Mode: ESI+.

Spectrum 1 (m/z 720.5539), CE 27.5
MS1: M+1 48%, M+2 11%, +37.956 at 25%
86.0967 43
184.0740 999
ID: [M+H]+ of PC 31:0, C39H78NO8P (rule-based lipid annotation). Retention 570 s.

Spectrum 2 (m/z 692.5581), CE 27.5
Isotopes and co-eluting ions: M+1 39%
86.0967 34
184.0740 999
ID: [M+H]+ of PC O-30:0, C38H78NO7P. Confidence 0.96. Retention 585 s.

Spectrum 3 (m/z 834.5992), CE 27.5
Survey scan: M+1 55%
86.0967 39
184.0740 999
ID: C48H85NO8P+; most likely C48H84NO8P as [M+H]+. No structure assigned. Likely class: Glycerophospholipids. Confidence 0.92. Retention 642 s.

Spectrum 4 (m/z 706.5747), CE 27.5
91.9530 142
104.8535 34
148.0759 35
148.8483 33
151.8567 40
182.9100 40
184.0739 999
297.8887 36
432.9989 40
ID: [M+H]+ of PC O-31:0, C39H80NO7P (rule-based lipid annotation). Retention 653 s.

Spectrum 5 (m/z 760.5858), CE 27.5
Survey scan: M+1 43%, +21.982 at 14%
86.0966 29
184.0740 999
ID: C42H83NO8P+; most likely C42H82NO8P as [M+H]+. No structure assigned. Likely class: Glycerophospholipids. Confidence 0.90. Retention 687 s.

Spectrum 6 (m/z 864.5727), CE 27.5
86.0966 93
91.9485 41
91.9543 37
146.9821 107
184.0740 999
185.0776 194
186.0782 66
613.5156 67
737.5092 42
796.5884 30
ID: The ion is C46H84NNaO10P+. Another ion of the same compound would help confirm this. Confidence 0.92. Retention 702 s.

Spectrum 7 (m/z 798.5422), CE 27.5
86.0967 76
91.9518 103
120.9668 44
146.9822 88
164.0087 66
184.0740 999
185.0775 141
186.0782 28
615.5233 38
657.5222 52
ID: The ion is C42H82KNO8P+. Likely class: Glycerophospholipids. Another ion of the same compound would help confirm this. Confidence 0.91. Retention 713 s.

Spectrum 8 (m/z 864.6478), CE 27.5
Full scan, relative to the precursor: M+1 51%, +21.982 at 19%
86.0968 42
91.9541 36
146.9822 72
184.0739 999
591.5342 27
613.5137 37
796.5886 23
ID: Fragments: 184.0739 C5H15NO4P+, 86.0968 C5H12N+. C50H91NO8P+; most likely C50H90NO8P as [M+H]+. No structure assigned. Likely class: Glycerophospholipids. Confidence 0.95. Retention 720 s.

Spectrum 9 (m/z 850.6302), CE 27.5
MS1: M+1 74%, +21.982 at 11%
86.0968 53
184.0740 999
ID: The ion is C49H89NO8P+. Likely class: Glycerophospholipids. Confidence 0.93. Retention 768 s.

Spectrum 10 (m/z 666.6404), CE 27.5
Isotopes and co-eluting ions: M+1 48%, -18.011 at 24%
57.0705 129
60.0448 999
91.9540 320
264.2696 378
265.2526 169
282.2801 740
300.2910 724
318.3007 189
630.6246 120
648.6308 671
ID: C42H84NO4+; most likely C42H83NO4 as [M+H]+. No structure assigned. Likely class: Sphingolipids. Confidence 0.94. Retention 859 s.

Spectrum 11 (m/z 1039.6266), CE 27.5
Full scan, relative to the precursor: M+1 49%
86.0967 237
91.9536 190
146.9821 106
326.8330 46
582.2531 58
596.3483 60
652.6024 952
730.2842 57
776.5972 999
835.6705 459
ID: No annotation. Retention 887 s.

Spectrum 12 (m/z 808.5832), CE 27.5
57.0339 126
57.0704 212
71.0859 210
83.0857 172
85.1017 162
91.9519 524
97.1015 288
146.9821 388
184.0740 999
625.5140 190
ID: The ion is C46H83NO8P+. Confidence 0.90. Retention 899 s.

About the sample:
Acquired on: Thermo Q Exactive Orbitrap
Study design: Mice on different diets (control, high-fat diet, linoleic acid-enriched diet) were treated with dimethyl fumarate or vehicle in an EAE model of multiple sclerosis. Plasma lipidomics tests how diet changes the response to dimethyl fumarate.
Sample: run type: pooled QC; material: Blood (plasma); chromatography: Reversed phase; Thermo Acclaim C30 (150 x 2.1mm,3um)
Title: Diet modulates the protective effects of dimethyl fumarate mediated by the immunometabolic neutrophil receptor HCA2 - Lipidomics
